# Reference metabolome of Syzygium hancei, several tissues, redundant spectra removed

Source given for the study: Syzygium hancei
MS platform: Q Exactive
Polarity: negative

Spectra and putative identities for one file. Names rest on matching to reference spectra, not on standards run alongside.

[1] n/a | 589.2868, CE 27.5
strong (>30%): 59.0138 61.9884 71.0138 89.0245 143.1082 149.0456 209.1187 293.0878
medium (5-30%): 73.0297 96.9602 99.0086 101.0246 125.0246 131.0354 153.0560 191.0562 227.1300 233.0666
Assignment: Formula only (level 4): ion C28H45O13-; adduct uncertain.
Assigned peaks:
m/z 59.0138 C2H3O2-
m/z 71.0138 C3H3O2-
m/z 73.0297 C3H5O2-
m/z 89.0245 C3H5O3-
m/z 99.0086 C4H3O3-
m/z 101.0246 C4H5O3-
m/z 125.0246 C6H5O3-
m/z 131.0354 C5H7O4-
m/z 143.1082 C8H15O2-
m/z 149.0456 C5H9O5-
m/z 153.0560 C8H9O3-
m/z 191.0562 C7H11O6-
m/z 209.1187 C12H17O3-
m/z 227.1300 C12H19O4-
m/z 233.0666 C9H13O7-
m/z 293.0878 C11H17O9-

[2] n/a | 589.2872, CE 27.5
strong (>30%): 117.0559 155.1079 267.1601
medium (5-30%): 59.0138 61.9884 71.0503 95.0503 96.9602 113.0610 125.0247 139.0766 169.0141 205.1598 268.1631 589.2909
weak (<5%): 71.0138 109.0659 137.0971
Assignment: Level 4: C28H45O13-.
Assigned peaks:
m/z 59.0138 C2H3O2-
m/z 71.0138 C3H3O2-
m/z 71.0503 C4H7O-
m/z 95.0503 C6H7O-
m/z 109.0659 C7H9O-
m/z 113.0610 C6H9O2-
m/z 117.0559 C5H9O3-
m/z 125.0247 C6H5O3-
m/z 139.0766 C8H11O2-
m/z 155.1079 C9H15O2-
m/z 169.0141 C7H5O5-
m/z 205.1598 C14H21O-
m/z 267.1601 C15H23O4-
m/z 589.2909 precursor

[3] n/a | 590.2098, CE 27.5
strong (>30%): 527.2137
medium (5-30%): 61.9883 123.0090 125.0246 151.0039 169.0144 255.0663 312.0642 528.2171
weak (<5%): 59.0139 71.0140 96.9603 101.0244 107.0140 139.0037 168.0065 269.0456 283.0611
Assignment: Formula only (level 4): ion C25H36NO15-; adduct uncertain.
Assigned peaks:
m/z 59.0139 C2H3O2-
m/z 125.0246 C6H5O3-
m/z 169.0144 C7H5O5-
m/z 255.0663 C15H11O4-
m/z 283.0611 C16H11O5-
m/z 312.0642 C17H12O6-•

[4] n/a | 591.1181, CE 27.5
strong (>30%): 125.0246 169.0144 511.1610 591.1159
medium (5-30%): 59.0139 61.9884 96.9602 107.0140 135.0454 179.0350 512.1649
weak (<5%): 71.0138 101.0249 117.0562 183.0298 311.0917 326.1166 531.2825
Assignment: C27H27O13S-; most likely C27H28O13S as [M-H]-. No structure assigned.
Assigned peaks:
m/z 59.0139 C2H3O2-
m/z 96.9602 HO4S-
m/z 125.0246 C6H5O3-
m/z 135.0454 C8H7O2-
m/z 169.0144 C7H5O5-
m/z 179.0350 C9H7O4-
m/z 511.1610 C27H27O10- (loss of SO3)
m/z 591.1159 precursor

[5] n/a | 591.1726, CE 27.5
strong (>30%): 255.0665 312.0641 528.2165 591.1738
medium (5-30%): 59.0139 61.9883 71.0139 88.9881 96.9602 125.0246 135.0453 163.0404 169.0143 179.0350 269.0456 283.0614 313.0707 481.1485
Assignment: The ion is C28H31O14-.
Assigned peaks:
m/z 59.0139 C2H3O2-
m/z 71.0139 C3H3O2-
m/z 88.9881 C2HO4-
m/z 125.0246 C6H5O3-
m/z 135.0453 C8H7O2-
m/z 163.0404 C9H7O3-
m/z 169.0143 C7H5O5-
m/z 179.0350 C9H7O4-
m/z 255.0665 C15H11O4-
m/z 269.0456 C15H9O5-
m/z 283.0614 C16H11O5-
m/z 312.0641 C17H12O6-•
m/z 591.1738 precursor

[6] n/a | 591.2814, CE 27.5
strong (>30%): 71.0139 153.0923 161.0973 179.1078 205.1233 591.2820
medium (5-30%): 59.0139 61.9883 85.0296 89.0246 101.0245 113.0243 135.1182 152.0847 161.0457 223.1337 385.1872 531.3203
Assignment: The ion is C31H43O11-.
Assigned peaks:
m/z 59.0139 C2H3O2-
m/z 71.0139 C3H3O2-
m/z 85.0296 C4H5O2-
m/z 89.0246 C3H5O3-
m/z 101.0245 C4H5O3-
m/z 113.0243 C5H5O3-
m/z 135.1182 C10H15-
m/z 152.0847 C9H12O2-•
m/z 153.0923 C9H13O2-
m/z 161.0457 C6H9O5-
m/z 161.0973 C11H13O-
m/z 179.1078 C11H15O2-
m/z 205.1233 C13H17O2-
m/z 223.1337 C13H19O3-
m/z 385.1872 C19H29O8-
m/z 591.2820 precursor

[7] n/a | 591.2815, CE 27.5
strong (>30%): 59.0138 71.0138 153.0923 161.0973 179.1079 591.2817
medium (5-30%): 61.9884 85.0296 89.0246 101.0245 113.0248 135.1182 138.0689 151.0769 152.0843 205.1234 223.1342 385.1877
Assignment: The ion is C31H43O11-.
Assigned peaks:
m/z 59.0138 C2H3O2-
m/z 71.0138 C3H3O2-
m/z 85.0296 C4H5O2-
m/z 89.0246 C3H5O3-
m/z 101.0245 C4H5O3-
m/z 113.0248 C5H5O3-
m/z 135.1182 C10H15-
m/z 138.0689 C8H10O2-•
m/z 151.0769 C9H11O2-
m/z 152.0843 C9H12O2-•
m/z 153.0923 C9H13O2-
m/z 161.0973 C11H13O-
m/z 179.1079 C11H15O2-
m/z 205.1234 C13H17O2-
m/z 223.1342 C13H19O3-
m/z 385.1877 C19H29O8-
m/z 591.2817 precursor

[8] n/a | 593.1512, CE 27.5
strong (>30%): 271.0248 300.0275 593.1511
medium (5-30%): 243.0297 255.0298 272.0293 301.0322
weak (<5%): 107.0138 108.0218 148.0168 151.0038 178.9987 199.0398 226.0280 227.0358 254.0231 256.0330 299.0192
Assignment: [M-H]- of C27H30O15: quercetin-O-deoxyhexosyl-deoxyhexoside, CC1OC(OC2C(Oc3c(-c4ccc(O)c(O)c4)oc4cc(O)cc(O)c4c3=O)OC(C)C(O)C2O)C(O)C(O)C1O, or an isomer much like it.
Assigned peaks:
m/z 243.0297 C13H7O5-
m/z 300.0275 C15H8O7-•
m/z 593.1511 precursor

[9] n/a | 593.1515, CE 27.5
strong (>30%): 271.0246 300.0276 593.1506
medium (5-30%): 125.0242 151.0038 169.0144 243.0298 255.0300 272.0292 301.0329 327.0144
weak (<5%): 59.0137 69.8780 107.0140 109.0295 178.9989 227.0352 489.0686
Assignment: [M-H]- of C27H30O15: quercetin-O-deoxyhexosyl-deoxyhexoside, CC1OC(OC2C(Oc3c(-c4ccc(O)c(O)c4)oc4cc(O)cc(O)c4c3=O)OC(C)C(O)C2O)C(O)C(O)C1O, or an isomer much like it. Class: Flavonoids.
Assigned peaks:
m/z 125.0242 C6H5O3-
m/z 169.0144 C7H5O5-
m/z 243.0298 C13H7O5-
m/z 300.0276 C15H8O7-•
m/z 489.0686 C22H17O13- (loss of C5H12O2)
m/z 593.1506 precursor

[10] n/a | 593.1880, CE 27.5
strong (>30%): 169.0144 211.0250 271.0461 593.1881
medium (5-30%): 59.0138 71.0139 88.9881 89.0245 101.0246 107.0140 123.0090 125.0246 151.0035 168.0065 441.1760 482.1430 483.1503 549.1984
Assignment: C28H33O14-; most likely C28H34O14 as [M-H]-. No structure assigned.
Ranked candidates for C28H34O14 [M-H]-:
CC(C=CC1(O)C(C)=CC(=O)CC1(C)COC1OC(COC(=O)c2cc(O)c(O)c(O)c2)C(O)C(O)C1O)=CC(=O)O (in silico): 15%
something else: 85%
Assigned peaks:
m/z 59.0138 C2H3O2-
m/z 71.0139 C3H3O2-
m/z 88.9881 C2HO4-
m/z 89.0245 C3H5O3-
m/z 101.0246 C4H5O3-
m/z 125.0246 C6H5O3-
m/z 168.0065 C7H4O5-•
m/z 169.0144 C7H5O5-
m/z 211.0250 C9H7O6-
m/z 271.0461 C11H11O8-
m/z 482.1430 C22H26O12-•
m/z 483.1503 C22H27O12- (loss of C6H6O2)
m/z 549.1984 C27H33O12- (loss of CO2)
m/z 593.1881 precursor

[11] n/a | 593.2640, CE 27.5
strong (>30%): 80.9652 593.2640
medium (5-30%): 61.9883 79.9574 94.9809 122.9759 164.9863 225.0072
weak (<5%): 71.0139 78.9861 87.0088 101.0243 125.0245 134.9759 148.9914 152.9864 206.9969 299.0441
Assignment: The ion is C27H45O12S-.
Assigned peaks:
m/z 71.0139 C3H3O2-
m/z 78.9861 CH3O2S-
m/z 80.9652 HO3S-
m/z 87.0088 C3H3O3-
m/z 94.9809 CH3O3S-
m/z 101.0243 C4H5O3-
m/z 122.9759 C2H3O4S-
m/z 125.0245 C6H5O3-
m/z 134.9759 C3H3O4S-
m/z 148.9914 C4H5O4S-
m/z 152.9864 C3H5O5S-
m/z 164.9863 C4H5O5S-
m/z 206.9969 C6H7O6S-
m/z 225.0072 C6H9O7S-
m/z 299.0441 C9H15O9S-
m/z 593.2640 precursor

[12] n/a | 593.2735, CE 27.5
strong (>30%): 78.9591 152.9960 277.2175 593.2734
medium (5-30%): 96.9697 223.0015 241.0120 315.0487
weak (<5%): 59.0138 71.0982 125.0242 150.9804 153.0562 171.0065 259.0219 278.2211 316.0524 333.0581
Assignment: lysophosphatidylinositol; LPI 18:3; C27H47O12P; [M-H]-. The chain is known only by its carbons and double bonds.
Assigned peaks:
m/z 78.9591 O3P-
m/z 96.9697 H2O4P-
m/z 152.9960 C3H6O5P-
m/z 223.0015 C6H8O7P-
m/z 241.0120 C6H10O8P-
m/z 277.2175 C18H29O2-
m/z 315.0487 C9H16O10P-
m/z 593.2734 precursor

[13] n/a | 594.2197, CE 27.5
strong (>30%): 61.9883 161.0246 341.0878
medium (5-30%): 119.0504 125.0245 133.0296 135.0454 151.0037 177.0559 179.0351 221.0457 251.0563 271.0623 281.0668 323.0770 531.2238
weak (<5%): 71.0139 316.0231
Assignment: The ion is best explained as C28H36NO13-.
Assigned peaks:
m/z 71.0139 C3H3O2-
m/z 119.0504 C8H7O-
m/z 125.0245 C6H5O3-
m/z 133.0296 C8H5O2-
m/z 135.0454 C8H7O2-
m/z 161.0246 C9H5O3-
m/z 177.0559 C10H9O3-
m/z 179.0351 C9H7O4-
m/z 221.0457 C11H9O5-
m/z 251.0563 C12H11O6-
m/z 271.0623 C15H11O5-
m/z 281.0668 C13H13O7-
m/z 323.0770 C15H15O8-
m/z 341.0878 C15H17O9-

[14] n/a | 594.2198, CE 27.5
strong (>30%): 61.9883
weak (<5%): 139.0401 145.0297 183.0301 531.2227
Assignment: Precursor ion composition C28H36NO13-; no structure assigned.
Assigned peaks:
m/z 183.0301 C8H7O5-

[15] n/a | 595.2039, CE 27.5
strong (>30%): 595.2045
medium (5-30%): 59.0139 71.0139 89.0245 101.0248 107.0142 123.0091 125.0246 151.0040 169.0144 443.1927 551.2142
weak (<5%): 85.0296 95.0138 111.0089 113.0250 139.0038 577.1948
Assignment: The ion is C28H35O14-.
Assigned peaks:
m/z 59.0139 C2H3O2-
m/z 71.0139 C3H3O2-
m/z 85.0296 C4H5O2-
m/z 89.0245 C3H5O3-
m/z 95.0138 C5H3O2-
m/z 101.0248 C4H5O3-
m/z 111.0089 C5H3O3-
m/z 113.0250 C5H5O3-
m/z 125.0246 C6H5O3-
m/z 169.0144 C7H5O5-
m/z 443.1927 C21H31O10- (loss of C7H4O4)
m/z 551.2142 C27H35O12- (loss of CO2)
m/z 577.1948 C28H33O13- (loss of H2O)
m/z 595.2045 precursor

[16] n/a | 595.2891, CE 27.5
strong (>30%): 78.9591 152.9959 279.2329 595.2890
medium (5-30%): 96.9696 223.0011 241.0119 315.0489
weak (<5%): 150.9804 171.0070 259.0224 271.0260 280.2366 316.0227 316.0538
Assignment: Level 3: LPI 18:2 | C27H49O12P | [M-H]-.
Assigned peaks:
m/z 78.9591 O3P-
m/z 96.9696 H2O4P-
m/z 152.9959 C3H6O5P-
m/z 223.0011 C6H8O7P-
m/z 241.0119 C6H10O8P-
m/z 279.2329 C18H31O2-
m/z 315.0489 C9H16O10P-
m/z 595.2890 precursor

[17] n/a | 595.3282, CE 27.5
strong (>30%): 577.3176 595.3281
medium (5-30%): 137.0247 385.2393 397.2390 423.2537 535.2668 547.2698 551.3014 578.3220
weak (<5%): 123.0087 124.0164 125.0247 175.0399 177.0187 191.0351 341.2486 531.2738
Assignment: Best formula C35H48O8 as [M-H]-; not identified further.
Assigned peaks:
m/z 125.0247 C6H5O3-
m/z 137.0247 C7H5O3-
m/z 385.2393 C24H33O4-
m/z 397.2390 C25H33O4- (loss of C10H14O4)
m/z 423.2537 C27H35O4- (loss of C8H12O4)
m/z 547.2698 C33H39O7- (loss of C2H8O)
m/z 551.3014 C33H43O7- (loss of C2H4O)
m/z 577.3176 C35H45O7- (loss of H2O)
m/z 595.3281 precursor

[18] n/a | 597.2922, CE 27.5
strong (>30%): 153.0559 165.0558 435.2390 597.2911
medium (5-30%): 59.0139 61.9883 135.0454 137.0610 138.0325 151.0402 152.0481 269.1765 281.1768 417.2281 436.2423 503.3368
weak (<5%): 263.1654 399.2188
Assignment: Ion formula probably C30H45O12-.
Assigned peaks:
m/z 59.0139 C2H3O2-
m/z 135.0454 C8H7O2-
m/z 137.0610 C8H9O2-
m/z 151.0402 C8H7O3-
m/z 152.0481 C8H8O3-•
m/z 153.0559 C8H9O3-
m/z 165.0558 C9H9O3-
m/z 263.1654 C16H23O3-
m/z 269.1765 C15H25O4-
m/z 281.1768 C16H25O4-
m/z 399.2188 C24H31O5- (loss of C6H14O7)
m/z 417.2281 C24H33O6- (loss of C6H12O6)
m/z 435.2390 C24H35O7- (loss of C6H10O5)
m/z 597.2911 precursor

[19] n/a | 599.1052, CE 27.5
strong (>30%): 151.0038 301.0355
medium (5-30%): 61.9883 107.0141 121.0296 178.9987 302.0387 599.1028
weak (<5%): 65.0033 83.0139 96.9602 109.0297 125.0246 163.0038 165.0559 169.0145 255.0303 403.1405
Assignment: C28H24O15, seen as [M-H]-. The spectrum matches 2''-O-Galloylquercitrin, CC1OC(Oc2c(-c3ccc(O)c(O)c3)oc3cc(O)cc(O)c3c2=O)C(OC(=O)c2cc(O)c(O)c(O)c2)C(O)C1O (MSI level 2). The spectrum does not separate it from 3''-Galloylquercitrin (CC1OC(Oc2c(-c3ccc(O)c(O)c3)oc3cc(O)cc(O)c3c2=O)C(O)C(OC(=O)c2cc(O)c(O)c(O)c2)C1O).
Assigned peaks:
m/z 65.0033 C4HO-
m/z 83.0139 C4H3O2-
m/z 109.0297 C6H5O2-
m/z 121.0296 C7H5O2-
m/z 125.0246 C6H5O3-
m/z 169.0145 C7H5O5-
m/z 301.0355 C15H9O7-
m/z 599.1028 precursor

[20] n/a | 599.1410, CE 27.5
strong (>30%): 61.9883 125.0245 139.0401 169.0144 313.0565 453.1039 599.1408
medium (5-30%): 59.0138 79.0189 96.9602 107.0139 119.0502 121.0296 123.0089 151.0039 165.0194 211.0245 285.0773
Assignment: The ion is C29H27O14-.
Assigned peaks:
m/z 59.0138 C2H3O2-
m/z 79.0189 C5H3O-
m/z 119.0502 C8H7O-
m/z 121.0296 C7H5O2-
m/z 125.0245 C6H5O3-
m/z 139.0401 C7H7O3-
m/z 165.0194 C8H5O4-
m/z 169.0144 C7H5O5-
m/z 211.0245 C9H7O6-
m/z 285.0773 C16H13O5-
m/z 313.0565 C13H13O9-
m/z 453.1039 C20H21O12- (loss of C9H6O2)
m/z 599.1408 precursor

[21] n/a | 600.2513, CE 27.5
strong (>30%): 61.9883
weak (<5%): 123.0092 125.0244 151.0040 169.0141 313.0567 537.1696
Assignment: Level 4: C24H42NO16-.

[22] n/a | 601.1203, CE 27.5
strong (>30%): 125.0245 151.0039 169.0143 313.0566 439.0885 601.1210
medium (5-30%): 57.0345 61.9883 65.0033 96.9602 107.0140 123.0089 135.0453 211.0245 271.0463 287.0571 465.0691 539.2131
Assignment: The ion is C28H25O15-.
Assigned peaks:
m/z 57.0345 C3H5O-
m/z 65.0033 C4HO-
m/z 125.0245 C6H5O3-
m/z 135.0453 C8H7O2-
m/z 169.0143 C7H5O5-
m/z 211.0245 C9H7O6-
m/z 271.0463 C11H11O8-
m/z 287.0571 C15H11O6-
m/z 313.0566 C13H13O9-
m/z 439.0885 C19H19O12- (loss of C9H6O3)
m/z 465.0691 C20H17O13- (loss of C8H8O2)
m/z 601.1210 precursor

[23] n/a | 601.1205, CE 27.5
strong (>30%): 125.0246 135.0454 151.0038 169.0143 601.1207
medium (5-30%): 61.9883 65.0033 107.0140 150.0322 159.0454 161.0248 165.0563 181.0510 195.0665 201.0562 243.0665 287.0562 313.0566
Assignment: The ion is C28H25O15-.
Assigned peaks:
m/z 65.0033 C4HO-
m/z 125.0246 C6H5O3-
m/z 135.0454 C8H7O2-
m/z 150.0322 C8H6O3-•
m/z 159.0454 C10H7O2-
m/z 161.0248 C9H5O3-
m/z 165.0563 C9H9O3-
m/z 169.0143 C7H5O5-
m/z 181.0510 C9H9O4-
m/z 195.0665 C10H11O4-
m/z 201.0562 C12H9O3-
m/z 243.0665 C14H11O4-
m/z 287.0562 C15H11O6-
m/z 313.0566 C13H13O9-
m/z 601.1207 precursor

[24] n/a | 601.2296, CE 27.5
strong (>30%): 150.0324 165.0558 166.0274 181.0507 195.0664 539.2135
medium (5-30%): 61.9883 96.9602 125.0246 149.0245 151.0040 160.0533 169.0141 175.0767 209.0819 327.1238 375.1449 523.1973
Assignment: The ion is C31H37O12-.
Assigned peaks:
m/z 125.0246 C6H5O3-
m/z 149.0245 C8H5O3-
m/z 150.0324 C8H6O3-•
m/z 160.0533 C10H8O2-•
m/z 165.0558 C9H9O3-
m/z 166.0274 C8H6O4-•
m/z 169.0141 C7H5O5-
m/z 175.0767 C11H11O2-
m/z 181.0507 C9H9O4-
m/z 195.0664 C10H11O4-
m/z 209.0819 C11H13O4-
m/z 327.1238 C19H19O5-
m/z 375.1449 C20H23O7-
m/z 523.1973 C29H31O9- (loss of C2H6O3)

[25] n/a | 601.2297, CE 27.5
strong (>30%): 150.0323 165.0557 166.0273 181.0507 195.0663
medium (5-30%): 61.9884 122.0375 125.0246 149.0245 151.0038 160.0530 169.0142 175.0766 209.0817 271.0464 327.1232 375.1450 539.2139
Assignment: The ion is C31H37O12-.
Assigned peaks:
m/z 122.0375 C7H6O2-•
m/z 125.0246 C6H5O3-
m/z 149.0245 C8H5O3-
m/z 150.0323 C8H6O3-•
m/z 160.0530 C10H8O2-•
m/z 165.0557 C9H9O3-
m/z 166.0273 C8H6O4-•
m/z 169.0142 C7H5O5-
m/z 175.0766 C11H11O2-
m/z 181.0507 C9H9O4-
m/z 195.0663 C10H11O4-
m/z 209.0817 C11H13O4-
m/z 271.0464 C11H11O8-
m/z 375.1450 C20H23O7-

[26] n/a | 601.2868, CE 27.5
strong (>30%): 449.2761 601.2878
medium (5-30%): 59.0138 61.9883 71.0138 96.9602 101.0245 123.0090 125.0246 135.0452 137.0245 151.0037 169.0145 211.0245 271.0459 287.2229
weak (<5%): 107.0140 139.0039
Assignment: The ion is C29H45O13-.
Assigned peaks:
m/z 59.0138 C2H3O2-
m/z 71.0138 C3H3O2-
m/z 101.0245 C4H5O3-
m/z 125.0246 C6H5O3-
m/z 135.0452 C8H7O2-
m/z 137.0245 C7H5O3-
m/z 169.0145 C7H5O5-
m/z 211.0245 C9H7O6-
m/z 271.0459 C11H11O8-
m/z 287.2229 C16H31O4-
m/z 449.2761 C22H41O9- (loss of C7H4O4)
m/z 601.2878 precursor

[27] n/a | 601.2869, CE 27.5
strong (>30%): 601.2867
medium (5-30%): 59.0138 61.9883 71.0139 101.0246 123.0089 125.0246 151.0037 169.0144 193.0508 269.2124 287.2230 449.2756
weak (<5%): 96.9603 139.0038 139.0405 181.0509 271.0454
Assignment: The ion is C29H45O13-.
Assigned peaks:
m/z 59.0138 C2H3O2-
m/z 71.0139 C3H3O2-
m/z 101.0246 C4H5O3-
m/z 125.0246 C6H5O3-
m/z 139.0405 C7H7O3-
m/z 169.0144 C7H5O5-
m/z 181.0509 C9H9O4-
m/z 193.0508 C10H9O4-
m/z 269.2124 C16H29O3-
m/z 287.2230 C16H31O4-
m/z 449.2756 C22H41O9- (loss of C7H4O4)
m/z 601.2867 precursor

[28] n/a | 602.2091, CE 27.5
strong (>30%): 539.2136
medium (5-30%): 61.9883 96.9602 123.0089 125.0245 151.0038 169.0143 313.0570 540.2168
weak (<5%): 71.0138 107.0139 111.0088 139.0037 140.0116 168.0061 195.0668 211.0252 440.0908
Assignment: No annotation.

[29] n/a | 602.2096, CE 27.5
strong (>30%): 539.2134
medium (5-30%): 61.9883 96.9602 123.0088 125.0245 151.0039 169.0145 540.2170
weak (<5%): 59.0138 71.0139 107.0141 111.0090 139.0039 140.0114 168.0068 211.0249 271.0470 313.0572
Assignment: Formula only (level 4): ion C26H36NO15-; adduct uncertain.
Assigned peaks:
m/z 125.0245 C6H5O3-
m/z 169.0145 C7H5O5-
